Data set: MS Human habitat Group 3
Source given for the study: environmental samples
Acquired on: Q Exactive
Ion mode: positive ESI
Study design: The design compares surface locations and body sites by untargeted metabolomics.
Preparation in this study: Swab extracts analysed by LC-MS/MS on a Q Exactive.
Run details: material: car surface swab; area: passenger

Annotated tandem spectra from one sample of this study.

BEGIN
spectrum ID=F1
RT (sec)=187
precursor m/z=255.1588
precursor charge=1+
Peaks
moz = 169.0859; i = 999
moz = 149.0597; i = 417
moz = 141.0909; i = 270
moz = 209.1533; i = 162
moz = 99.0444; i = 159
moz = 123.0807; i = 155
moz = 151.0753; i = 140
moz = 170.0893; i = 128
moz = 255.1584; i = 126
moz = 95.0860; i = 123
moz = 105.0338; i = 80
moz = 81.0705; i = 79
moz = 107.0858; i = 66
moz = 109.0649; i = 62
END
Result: Composition C14H23O4+; not identified further.

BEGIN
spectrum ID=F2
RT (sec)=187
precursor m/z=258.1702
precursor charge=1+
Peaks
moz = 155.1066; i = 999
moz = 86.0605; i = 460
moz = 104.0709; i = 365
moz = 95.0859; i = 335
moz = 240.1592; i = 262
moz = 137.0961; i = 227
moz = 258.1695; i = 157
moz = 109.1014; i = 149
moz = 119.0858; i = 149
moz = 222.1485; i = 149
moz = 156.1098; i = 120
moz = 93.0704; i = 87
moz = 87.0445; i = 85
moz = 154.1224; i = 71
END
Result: C13H24NO4+; most likely C13H23NO4 as [M+H]+. No structure assigned.

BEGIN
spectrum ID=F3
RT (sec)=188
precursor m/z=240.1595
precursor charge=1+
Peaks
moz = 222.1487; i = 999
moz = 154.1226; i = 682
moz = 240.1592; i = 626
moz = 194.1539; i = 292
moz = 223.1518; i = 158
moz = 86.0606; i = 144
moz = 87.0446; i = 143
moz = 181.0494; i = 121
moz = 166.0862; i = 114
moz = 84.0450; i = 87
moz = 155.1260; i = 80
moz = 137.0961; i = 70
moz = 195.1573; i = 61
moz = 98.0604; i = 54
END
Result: Composition C13H22NO3+; not identified further.

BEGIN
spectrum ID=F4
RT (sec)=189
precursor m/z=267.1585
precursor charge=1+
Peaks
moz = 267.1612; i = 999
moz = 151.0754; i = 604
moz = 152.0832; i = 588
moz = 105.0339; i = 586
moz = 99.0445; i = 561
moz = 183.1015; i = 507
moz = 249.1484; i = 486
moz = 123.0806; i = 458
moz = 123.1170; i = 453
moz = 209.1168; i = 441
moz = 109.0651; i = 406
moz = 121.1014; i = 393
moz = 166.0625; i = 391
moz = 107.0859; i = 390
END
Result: Composition C15H23O4+; not identified further.

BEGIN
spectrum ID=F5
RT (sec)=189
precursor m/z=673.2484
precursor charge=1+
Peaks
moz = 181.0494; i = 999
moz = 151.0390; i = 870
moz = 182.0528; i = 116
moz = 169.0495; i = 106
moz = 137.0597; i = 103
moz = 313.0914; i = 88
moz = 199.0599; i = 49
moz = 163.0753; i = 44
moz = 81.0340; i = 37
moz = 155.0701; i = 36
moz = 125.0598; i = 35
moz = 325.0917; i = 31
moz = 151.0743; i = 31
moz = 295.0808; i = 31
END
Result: Composition C34H41O14+; not identified further.

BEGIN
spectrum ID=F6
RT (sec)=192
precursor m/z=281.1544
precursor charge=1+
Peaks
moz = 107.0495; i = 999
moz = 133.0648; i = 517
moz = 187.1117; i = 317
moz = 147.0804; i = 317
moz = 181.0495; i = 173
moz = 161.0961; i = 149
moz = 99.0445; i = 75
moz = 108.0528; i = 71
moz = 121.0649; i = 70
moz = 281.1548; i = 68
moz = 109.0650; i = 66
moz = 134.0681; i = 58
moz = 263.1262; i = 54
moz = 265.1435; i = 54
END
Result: Composition C19H21O2+; not identified further.

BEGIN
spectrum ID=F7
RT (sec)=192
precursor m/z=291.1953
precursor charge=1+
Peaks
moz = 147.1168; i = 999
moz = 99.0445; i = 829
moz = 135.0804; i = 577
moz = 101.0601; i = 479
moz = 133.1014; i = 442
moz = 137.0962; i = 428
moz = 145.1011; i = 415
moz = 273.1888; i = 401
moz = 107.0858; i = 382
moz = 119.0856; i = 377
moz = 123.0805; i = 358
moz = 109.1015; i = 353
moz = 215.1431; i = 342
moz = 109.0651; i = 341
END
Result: Composition C18H27O3+; not identified further.

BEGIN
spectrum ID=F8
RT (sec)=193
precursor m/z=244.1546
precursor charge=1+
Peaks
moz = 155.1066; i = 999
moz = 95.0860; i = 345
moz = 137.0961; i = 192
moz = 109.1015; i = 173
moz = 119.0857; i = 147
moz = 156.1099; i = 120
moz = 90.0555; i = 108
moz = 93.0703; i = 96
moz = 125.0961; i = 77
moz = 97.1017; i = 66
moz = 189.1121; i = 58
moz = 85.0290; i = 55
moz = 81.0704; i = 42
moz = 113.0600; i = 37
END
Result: Composition C12H22NO4+; not identified further.

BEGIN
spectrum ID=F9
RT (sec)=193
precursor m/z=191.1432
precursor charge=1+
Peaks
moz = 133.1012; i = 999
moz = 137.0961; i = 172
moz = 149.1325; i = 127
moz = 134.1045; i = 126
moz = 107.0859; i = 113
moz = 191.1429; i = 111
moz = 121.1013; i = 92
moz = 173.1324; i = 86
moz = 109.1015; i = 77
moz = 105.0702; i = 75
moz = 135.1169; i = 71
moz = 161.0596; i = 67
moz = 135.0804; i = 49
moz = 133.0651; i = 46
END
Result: Composition C13H19O+; not identified further.
Structure candidates, most likely first: CC1=CC(=O)CC(C)(C)C1C=CC(C)O as [M+H-H2O]+: 0.04; 4-(2,6,6-Trimethylcyclohexa-1,3-dienyl)but-3-en-2-one, CC(=O)C=CC1=C(C)C=CCC1(C)C as [M+H]+: 0.04; CC(=O)C=CC1C(C)=CCC(O)C1(C)C as [M+H-H2O]+: 0.04; Megastigmatrienone, C=CC=CC1C(C)=CC(=O)CC1(C)C as [M+H]+: 0.03; other: 0.85

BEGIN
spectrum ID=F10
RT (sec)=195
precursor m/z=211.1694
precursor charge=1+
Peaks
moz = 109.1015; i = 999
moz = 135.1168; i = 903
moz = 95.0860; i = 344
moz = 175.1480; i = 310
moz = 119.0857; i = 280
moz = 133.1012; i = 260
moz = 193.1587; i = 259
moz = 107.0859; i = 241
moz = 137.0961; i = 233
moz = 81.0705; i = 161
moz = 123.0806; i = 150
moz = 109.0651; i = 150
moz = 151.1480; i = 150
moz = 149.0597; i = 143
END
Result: Composition C13H23O2+; not identified further.

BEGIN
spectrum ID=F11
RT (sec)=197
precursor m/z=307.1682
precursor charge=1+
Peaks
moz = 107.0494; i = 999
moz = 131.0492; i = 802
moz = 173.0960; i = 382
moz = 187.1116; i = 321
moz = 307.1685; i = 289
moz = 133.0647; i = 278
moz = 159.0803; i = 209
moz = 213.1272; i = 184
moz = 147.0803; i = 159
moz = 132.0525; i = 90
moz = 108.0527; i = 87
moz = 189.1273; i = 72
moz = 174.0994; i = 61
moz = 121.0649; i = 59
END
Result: Composition C21H23O2+; not identified further.

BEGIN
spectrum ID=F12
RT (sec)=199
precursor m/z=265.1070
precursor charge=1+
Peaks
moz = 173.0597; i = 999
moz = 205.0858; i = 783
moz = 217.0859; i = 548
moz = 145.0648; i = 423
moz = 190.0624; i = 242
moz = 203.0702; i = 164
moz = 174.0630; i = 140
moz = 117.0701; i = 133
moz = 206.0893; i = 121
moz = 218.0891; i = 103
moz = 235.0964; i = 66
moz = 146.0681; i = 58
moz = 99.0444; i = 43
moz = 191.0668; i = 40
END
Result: Composition C14H17O5+; not identified further.
